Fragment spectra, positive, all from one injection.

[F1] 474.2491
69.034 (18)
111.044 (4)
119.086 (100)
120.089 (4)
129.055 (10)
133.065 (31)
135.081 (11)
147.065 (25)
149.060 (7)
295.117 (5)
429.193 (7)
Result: No confident match or formula. Retention time: 210 s.

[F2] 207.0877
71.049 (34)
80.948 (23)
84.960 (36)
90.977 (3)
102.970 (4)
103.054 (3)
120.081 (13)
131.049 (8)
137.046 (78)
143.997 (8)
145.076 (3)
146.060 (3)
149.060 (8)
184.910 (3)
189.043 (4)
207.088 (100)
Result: Ion C9H11N4O2+, likely [M+H]+ of C9H10N4O2; structure open. Class: Imidazopyrimidines. Retention time: 32 s.
Assigned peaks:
  71.049 = C4H7O+
  120.081 = C8H10N+ (loss of CHN3O2)
  137.046 = C5H5N4O+ (loss of C4H6O)
  207.088 = C9H11N4O2+ precursor

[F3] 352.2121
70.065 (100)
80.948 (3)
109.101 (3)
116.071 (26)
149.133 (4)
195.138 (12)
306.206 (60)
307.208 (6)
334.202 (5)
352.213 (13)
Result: The ion is C19H30NO5+. Class: Carboxylic acids and derivatives. Retention time: 194 s.
Assigned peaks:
  70.065 = C4H8N+
  116.071 = C5H10NO2+
  149.133 = C11H17+
  195.138 = C12H19O2+
  306.206 = C18H28NO3+ (loss of CH2O2)
  334.202 = C19H28NO4+ (loss of H2O)
  352.213 = C19H30NO5+ precursor

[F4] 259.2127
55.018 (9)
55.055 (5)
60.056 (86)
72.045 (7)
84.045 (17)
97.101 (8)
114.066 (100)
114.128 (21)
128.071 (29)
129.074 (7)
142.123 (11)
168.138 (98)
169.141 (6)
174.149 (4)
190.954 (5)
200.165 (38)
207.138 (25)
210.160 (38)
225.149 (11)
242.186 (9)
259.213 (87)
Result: The ion is C12H27N4O2+. Class: Carboxylic acids and derivatives. Retention time: 139 s.
Assigned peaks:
  55.018 = C3H3O+
  55.055 = C4H7+
  72.045 = C3H6NO+
  84.045 = C4H6NO+
  97.101 = C7H13+
  114.066 = C4H8N3O+
  114.128 = C7H16N+
  128.071 = C6H10NO2+
  142.123 = C8H16NO+
  168.138 = C10H18NO+ (loss of C2H9N3O)
  174.149 = C9H20NO2+ (loss of C3H7N3)
  200.165 = C11H22NO2+ (loss of CH5N3)
  210.160 = C11H20N3O+ (loss of CH7NO)
  242.186 = C12H24N3O2+ (loss of NH3)
  259.213 = C12H27N4O2+ precursor

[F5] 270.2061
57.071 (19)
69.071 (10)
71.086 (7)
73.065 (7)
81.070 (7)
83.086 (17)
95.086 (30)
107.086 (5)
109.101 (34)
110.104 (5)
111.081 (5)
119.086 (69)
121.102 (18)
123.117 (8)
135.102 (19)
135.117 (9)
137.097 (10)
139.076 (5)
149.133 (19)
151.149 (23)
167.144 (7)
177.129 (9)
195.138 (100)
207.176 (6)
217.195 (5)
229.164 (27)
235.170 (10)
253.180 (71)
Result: The ion is C15H28NO3+. Retention time: 230 s.
Assigned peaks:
  57.071 = C4H9+
  69.071 = C5H9+
  71.086 = C5H11+
  73.065 = C4H9O+
  81.070 = C6H9+
  83.086 = C6H11+
  95.086 = C7H11+
  107.086 = C8H11+
  109.101 = C8H13+
  111.081 = C7H11O+
  119.086 = C9H11+
  121.102 = C9H13+
  123.117 = C9H15+
  135.102 = C6H15O3+
  135.117 = C10H15+
  137.097 = C9H13O+
  139.076 = C8H11O2+
  149.133 = C11H17+
  151.149 = C11H19+
  167.144 = C11H19O+
  177.129 = C12H17O+ (loss of C3H11NO2)
  195.138 = C12H19O2+ (loss of C3H9NO)
  235.170 = C15H23O2+ (loss of H2O + NH3)
  253.180 = C15H25O3+ (loss of NH3)

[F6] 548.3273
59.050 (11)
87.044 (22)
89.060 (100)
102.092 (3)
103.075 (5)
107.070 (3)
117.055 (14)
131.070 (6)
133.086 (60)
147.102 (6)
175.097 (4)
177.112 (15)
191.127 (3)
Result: Ion C23H50NO13+, likely [M+NH4]+ of C23H46O13; structure open. Retention time: 137 s.
Structure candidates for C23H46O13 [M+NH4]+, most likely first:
  O=C(O)CCOCCOCCOCCOCCOCCOCCOCCOCCOCCOCCO, p=20%
  COC(=O)COCCOCCOCCOCCOCCOCCOCCOCCOCCOCCO, p=12%
  O=COCCOCCOCCOCCOCCOCCOCCOCCOCCOCCOCCO (in silico), p=11%
  something else, p=57%
Assigned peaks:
  59.050 = C3H7O+
  87.044 = C4H7O2+
  89.060 = C4H9O2+
  103.075 = C5H11O2+
  117.055 = C5H9O3+
  131.070 = C6H11O3+
  133.086 = C6H13O3+
  147.102 = C7H15O3+
  177.112 = C8H17O4+

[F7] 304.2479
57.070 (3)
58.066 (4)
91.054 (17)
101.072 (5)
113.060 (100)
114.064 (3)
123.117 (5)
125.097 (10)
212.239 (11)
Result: Best ion formula, uncertain: C16H34NO4+. Retention time: 209 s.
Assigned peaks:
  58.066 = C3H8N+
  91.054 = C7H7+
  113.060 = C6H9O2+
  123.117 = C9H15+
  125.097 = C8H13O+
  212.239 = C14H30N+ (loss of C2H4O4)

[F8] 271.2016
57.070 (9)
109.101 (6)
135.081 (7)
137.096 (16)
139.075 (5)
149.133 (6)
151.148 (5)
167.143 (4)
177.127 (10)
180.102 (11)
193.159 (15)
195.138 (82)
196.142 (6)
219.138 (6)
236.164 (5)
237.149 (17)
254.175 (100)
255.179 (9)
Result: Ion C14H27N2O3+, likely [M+NH4]+ of C14H23NO3; structure open. Retention time: 176 s.
Assigned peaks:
  57.070 = C4H9+
  109.101 = C8H13+
  135.081 = C9H11O+
  137.096 = C9H13O+
  139.075 = C8H11O2+
  149.133 = C11H17+
  151.148 = C11H19+
  167.143 = C11H19O+
  177.127 = C12H17O+ (loss of C2H10N2O2)
  193.159 = C13H21O+ (loss of CH6N2O2)
  195.138 = C12H19O2+ (loss of C2H8N2O)
  236.164 = C14H22NO2+ (loss of H2O + NH3)
  254.175 = C14H24NO3+ (loss of NH3)

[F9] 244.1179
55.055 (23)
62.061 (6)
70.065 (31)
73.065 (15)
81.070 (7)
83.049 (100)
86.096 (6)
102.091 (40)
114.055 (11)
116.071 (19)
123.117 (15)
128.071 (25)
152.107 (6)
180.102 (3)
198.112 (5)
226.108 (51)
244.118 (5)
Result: Ion C11H18NO5+, likely [M+H]+ of C11H17NO5; structure open. Retention time: 117 s.
Assigned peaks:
  55.055 = C4H7+
  62.061 = C2H8NO+
  70.065 = C4H8N+
  73.065 = C4H9O+
  81.070 = C6H9+
  83.049 = C5H7O+
  86.096 = C5H12N+
  102.091 = C5H12NO+
  114.055 = C5H8NO2+
  116.071 = C5H10NO2+
  123.117 = C9H15+
  128.071 = C6H10NO2+
  152.107 = C9H14NO+ (loss of C2H4O4)
  198.112 = C10H16NO3+ (loss of CH2O2)
  226.108 = C11H16NO4+ (loss of H2O)
  244.118 = C11H18NO5+ precursor

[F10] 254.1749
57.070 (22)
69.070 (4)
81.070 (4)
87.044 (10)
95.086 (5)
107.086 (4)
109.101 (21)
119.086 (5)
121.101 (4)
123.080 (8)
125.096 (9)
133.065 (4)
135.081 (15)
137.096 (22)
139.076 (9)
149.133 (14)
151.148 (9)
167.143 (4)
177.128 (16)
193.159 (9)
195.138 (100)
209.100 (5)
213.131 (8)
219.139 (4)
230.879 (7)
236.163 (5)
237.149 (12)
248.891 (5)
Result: The ion is C14H24NO3+. Possibly an in-source product of F8. Retention time: 178 s.
Assigned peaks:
  57.070 = C4H9+
  69.070 = C5H9+
  81.070 = C6H9+
  87.044 = C4H7O2+
  95.086 = C7H11+
  107.086 = C8H11+
  109.101 = C8H13+
  119.086 = C9H11+
  123.080 = C8H11O+
  125.096 = C8H13O+
  135.081 = C9H11O+
  137.096 = C9H13O+
  139.076 = C8H11O2+
  149.133 = C11H17+
  151.148 = C11H19+
  167.143 = C11H19O+ (loss of C3H5NO2)
  177.128 = C12H17O+ (loss of C2H7NO2)
  193.159 = C13H21O+ (loss of CH3NO2)
  195.138 = C12H19O2+ (loss of C2H5NO)
  237.149 = C14H21O3+ (loss of NH3)

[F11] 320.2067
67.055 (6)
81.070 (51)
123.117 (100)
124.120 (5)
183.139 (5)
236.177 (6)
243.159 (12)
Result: The ion is C15H30NO6+. Retention time: 227 s.
Assigned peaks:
  67.055 = C5H7+
  81.070 = C6H9+
  123.117 = C9H15+
  183.139 = C11H19O2+
  243.159 = C13H23O4+ (loss of C2H7NO2)

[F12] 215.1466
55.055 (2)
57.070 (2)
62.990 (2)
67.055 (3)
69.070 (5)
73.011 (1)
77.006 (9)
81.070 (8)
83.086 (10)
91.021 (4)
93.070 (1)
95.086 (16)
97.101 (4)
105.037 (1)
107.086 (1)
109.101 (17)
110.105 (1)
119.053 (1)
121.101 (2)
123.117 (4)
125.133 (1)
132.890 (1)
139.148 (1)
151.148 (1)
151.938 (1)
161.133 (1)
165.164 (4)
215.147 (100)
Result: Ion C12H23OS+, likely [M+H]+ of C12H22OS; structure open. Retention time: 197 s.
Assigned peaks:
  55.055 = C4H7+
  57.070 = C4H9+
  62.990 = CH3OS+
  67.055 = C5H7+
  69.070 = C5H9+
  73.011 = C3H5S+
  77.006 = C2H5OS+
  81.070 = C6H9+
  83.086 = C6H11+
  91.021 = C3H7OS+
  93.070 = C7H9+
  95.086 = C7H11+
  97.101 = C7H13+
  105.037 = C4H9OS+
  107.086 = C8H11+
  109.101 = C8H13+
  119.053 = C5H11OS+ (loss of C7H12)
  121.101 = C9H13+ (loss of C3H10OS)
  123.117 = C9H15+ (loss of C3H8OS)
  125.133 = C9H17+ (loss of C3H6OS)
  139.148 = C10H19+ (loss of C2H4OS)
  151.148 = C11H19+ (loss of CH4OS)
  161.133 = C12H17+ (loss of H6OS)
  165.164 = C12H21+ (loss of H2OS)
  215.147 = C12H23OS+ precursor

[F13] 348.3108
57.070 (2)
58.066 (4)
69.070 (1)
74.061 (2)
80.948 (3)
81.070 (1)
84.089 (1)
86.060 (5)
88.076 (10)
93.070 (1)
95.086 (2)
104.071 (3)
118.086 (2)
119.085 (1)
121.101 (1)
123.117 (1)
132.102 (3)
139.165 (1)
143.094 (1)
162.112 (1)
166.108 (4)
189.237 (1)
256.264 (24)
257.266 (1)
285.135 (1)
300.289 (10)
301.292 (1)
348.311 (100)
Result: The ion is C19H42NO4+. Retention time: 225 s.
Assigned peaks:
  57.070 = C4H9+
  58.066 = C3H8N+
  69.070 = C5H9+
  74.061 = C3H8NO+
  81.070 = C6H9+
  86.060 = C4H8NO+
  88.076 = C4H10NO+
  95.086 = C7H11+
  104.071 = C4H10NO2+
  118.086 = C5H12NO2+
  123.117 = C9H15+
  132.102 = C6H14NO2+
  162.112 = C7H16NO3+
  166.108 = C6H16NO4+
  256.264 = C16H34NO+ (loss of C3H8O3)
  300.289 = C18H38NO2+ (loss of CH4O2)
  348.311 = C19H42NO4+ precursor

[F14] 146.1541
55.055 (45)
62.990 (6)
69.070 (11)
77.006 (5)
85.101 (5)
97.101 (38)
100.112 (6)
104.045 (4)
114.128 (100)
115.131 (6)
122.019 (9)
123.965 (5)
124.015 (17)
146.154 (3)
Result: Ion C8H20NO+, likely [M+H]+ of C8H19NO; structure open. Retention time: 120 s.
Assigned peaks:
  55.055 = C4H7+ (loss of C4H13NO)
  69.070 = C5H9+ (loss of C3H11NO)
  85.101 = C6H13+ (loss of C2H7NO)
  97.101 = C7H13+ (loss of CH7NO)
  100.112 = C6H14N+ (loss of C2H6O)
  114.128 = C7H16N+ (loss of CH4O)
  146.154 = C8H20NO+ precursor

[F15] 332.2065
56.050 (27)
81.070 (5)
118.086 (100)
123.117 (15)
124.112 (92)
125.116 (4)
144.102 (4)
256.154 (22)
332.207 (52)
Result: Best ion formula, uncertain: C16H30NO6+. Retention time: 162 s.
Assigned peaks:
  56.050 = C3H6N+
  81.070 = C6H9+
  118.086 = C5H12NO2+
  123.117 = C9H15+
  124.112 = C8H14N+
  144.102 = C7H14NO2+
  256.154 = C13H22NO4+ (loss of C3H8O2)
  332.207 = C16H30NO6+ precursor

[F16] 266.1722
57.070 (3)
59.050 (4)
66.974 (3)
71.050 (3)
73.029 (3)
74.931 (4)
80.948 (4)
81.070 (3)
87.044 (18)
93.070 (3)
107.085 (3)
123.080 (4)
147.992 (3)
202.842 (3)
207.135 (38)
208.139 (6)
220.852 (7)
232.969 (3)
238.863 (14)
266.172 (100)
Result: The ion is C13H25NNaO3+. Another ion of the same compound would help confirm this. Retention time: 183 s.
Assigned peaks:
  57.070 = C4H9+
  59.050 = C3H7O+
  71.050 = C4H7O+
  73.029 = C3H5O2+
  81.070 = C6H9+
  87.044 = C4H7O2+
  93.070 = C7H9+
  107.085 = C8H11+
  123.080 = C8H11O+
  207.135 = C11H20NaO2+ (loss of C2H5NO)
  266.172 = C13H25NNaO3+ precursor

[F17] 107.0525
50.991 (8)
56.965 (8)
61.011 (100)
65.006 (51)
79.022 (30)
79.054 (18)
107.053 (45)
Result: Ion C4H11OS+, likely [M+H]+ of C4H10OS; structure open. Retention time: 30 s.
Structure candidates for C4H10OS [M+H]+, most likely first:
  Diethyl sulfoxide, CCS(=O)CC, p=31%
  C=[SH](=O)CCC, p=4%
  something else, p=65%
Assigned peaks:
  50.991 = H3OS+ (loss of C4H8)
  61.011 = C2H5S+ (loss of C2H6O)
  65.006 = CH5OS+ (loss of C3H6)
  79.022 = C2H7OS+ (loss of C2H4)
  107.053 = C4H11OS+ precursor

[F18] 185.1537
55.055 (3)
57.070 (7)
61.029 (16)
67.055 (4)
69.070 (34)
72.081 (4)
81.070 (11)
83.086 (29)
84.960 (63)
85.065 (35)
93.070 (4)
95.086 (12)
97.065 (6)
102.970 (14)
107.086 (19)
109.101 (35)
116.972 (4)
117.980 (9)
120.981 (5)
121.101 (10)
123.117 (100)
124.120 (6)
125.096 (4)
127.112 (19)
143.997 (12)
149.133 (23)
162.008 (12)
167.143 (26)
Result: Ion C11H21O2+, likely [M+H]+ of C11H20O2; structure open. Retention time: 180 s.
Structure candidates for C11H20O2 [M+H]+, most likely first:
  undecane-2,9-dione, CCC(=O)CCCCCCC(C)=O, p=10%
  CCC(=O)C1(C)CC(O)CC1(C)C, p=4%
  something else, p=86%
Assigned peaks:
  57.070 = C4H9+
  61.029 = C2H5O2+
  67.055 = C5H7+
  69.070 = C5H9+
  81.070 = C6H9+
  83.086 = C6H11+
  85.065 = C5H9O+
  93.070 = C7H9+ (loss of C4H12O2)
  95.086 = C7H11+ (loss of C4H10O2)
  97.065 = C6H9O+ (loss of C5H12O)
  107.086 = C8H11+ (loss of C3H10O2)
  109.101 = C8H13+ (loss of C3H8O2)
  121.101 = C9H13+ (loss of C2H8O2)
  123.117 = C9H15+ (loss of C2H6O2)
  127.112 = C8H15O+ (loss of C3H6O)
  149.133 = C11H17+ (loss of 2 H2O)
  167.143 = C11H19O+ (loss of H2O)

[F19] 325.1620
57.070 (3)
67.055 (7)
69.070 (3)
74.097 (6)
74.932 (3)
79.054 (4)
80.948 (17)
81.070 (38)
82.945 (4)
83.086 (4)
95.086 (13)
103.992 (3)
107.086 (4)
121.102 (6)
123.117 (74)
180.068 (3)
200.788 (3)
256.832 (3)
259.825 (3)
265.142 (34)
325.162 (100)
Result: Ion C15H26NaO6+, likely [M+Na]+ of C15H26O6; structure open. Retention time: 227 s.
Structure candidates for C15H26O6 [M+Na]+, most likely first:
  (3,6-diacetyloxy-2,4-dimethylheptyl) acetate, CC(=O)OCC(C)C(OC(C)=O)C(C)CC(C)OC(C)=O, p=5%
  [(3R,4S,6R)-4,6-diacetyloxy-7-methyloctan-3-yl] acetate, CCC(OC(C)=O)C(CC(OC(C)=O)C(C)C)OC(C)=O, p=4%
  CCCCCC(OC(C)=O)C(CCOC(C)=O)OC(C)=O (in silico), p=3%
  something else, p=88%
Assigned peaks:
  57.070 = C4H9+
  67.055 = C5H7+
  69.070 = C5H9+
  79.054 = C6H7+
  81.070 = C6H9+
  83.086 = C6H11+
  95.086 = C7H11+
  107.086 = C8H11+
  121.102 = C9H13+
  123.117 = C9H15+
  265.142 = C13H22NaO4+ (loss of C2H4O2)
  325.162 = C15H26NaO6+ precursor

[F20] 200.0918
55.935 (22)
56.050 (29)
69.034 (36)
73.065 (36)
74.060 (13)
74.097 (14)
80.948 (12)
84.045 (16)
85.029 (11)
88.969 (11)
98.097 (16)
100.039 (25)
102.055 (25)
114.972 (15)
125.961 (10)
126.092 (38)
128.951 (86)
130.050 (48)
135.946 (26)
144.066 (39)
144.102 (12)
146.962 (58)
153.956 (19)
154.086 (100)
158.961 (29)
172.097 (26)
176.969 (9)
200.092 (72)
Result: The ion is C9H14NO4+. Retention time: 102 s.
Assigned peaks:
  56.050 = C3H6N+
  69.034 = C4H5O+
  73.065 = C4H9O+
  74.060 = C3H8NO+
  84.045 = C4H6NO+
  85.029 = C4H5O2+
  98.097 = C6H12N+
  100.039 = C4H6NO2+
  102.055 = C4H8NO2+ (loss of C5H6O2)
  126.092 = C7H12NO+ (loss of C2H2O3)
  130.050 = C5H8NO3+ (loss of C4H6O)
  144.066 = C6H10NO3+ (loss of C3H4O)
  144.102 = C7H14NO2+ (loss of C2O2)
  154.086 = C8H12NO2+ (loss of CH2O2)
  172.097 = C8H14NO3+ (loss of CO)
  200.092 = C9H14NO4+ precursor

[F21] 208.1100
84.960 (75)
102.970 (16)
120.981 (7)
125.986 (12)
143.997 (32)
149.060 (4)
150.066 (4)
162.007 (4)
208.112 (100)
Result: Not annotated. Retention time: 162 s.

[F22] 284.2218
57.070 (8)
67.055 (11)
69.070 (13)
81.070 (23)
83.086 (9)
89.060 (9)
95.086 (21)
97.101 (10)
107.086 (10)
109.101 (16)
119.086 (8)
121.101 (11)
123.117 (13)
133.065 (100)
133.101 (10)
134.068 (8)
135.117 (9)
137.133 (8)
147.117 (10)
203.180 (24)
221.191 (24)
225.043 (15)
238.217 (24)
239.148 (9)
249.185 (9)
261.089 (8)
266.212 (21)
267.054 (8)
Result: The ion is C16H30NO3+. Retention time: 214 s.
Assigned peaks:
  57.070 = C4H9+
  67.055 = C5H7+
  69.070 = C5H9+
  81.070 = C6H9+
  83.086 = C6H11+
  95.086 = C7H11+
  97.101 = C7H13+
  107.086 = C8H11+
  109.101 = C8H13+
  119.086 = C9H11+
  121.101 = C9H13+
  123.117 = C9H15+
  133.065 = C9H9O+
  133.101 = C10H13+
  135.117 = C10H15+
  137.133 = C10H17+
  147.117 = C11H15+
  203.180 = C15H23+ (loss of CH7NO3)
  221.191 = C15H25O+ (loss of CH5NO2)
  238.217 = C15H28NO+ (loss of CH2O2)
  249.185 = C16H25O2+ (loss of H2O + NH3)
  266.212 = C16H28NO2+ (loss of H2O)

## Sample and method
Source given for the study: environmental samples
Instrument: Q Exactive
Preparation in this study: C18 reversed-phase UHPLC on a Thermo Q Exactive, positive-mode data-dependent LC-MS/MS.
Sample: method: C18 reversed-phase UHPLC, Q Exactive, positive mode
Title: EMP 500 Metabolomics
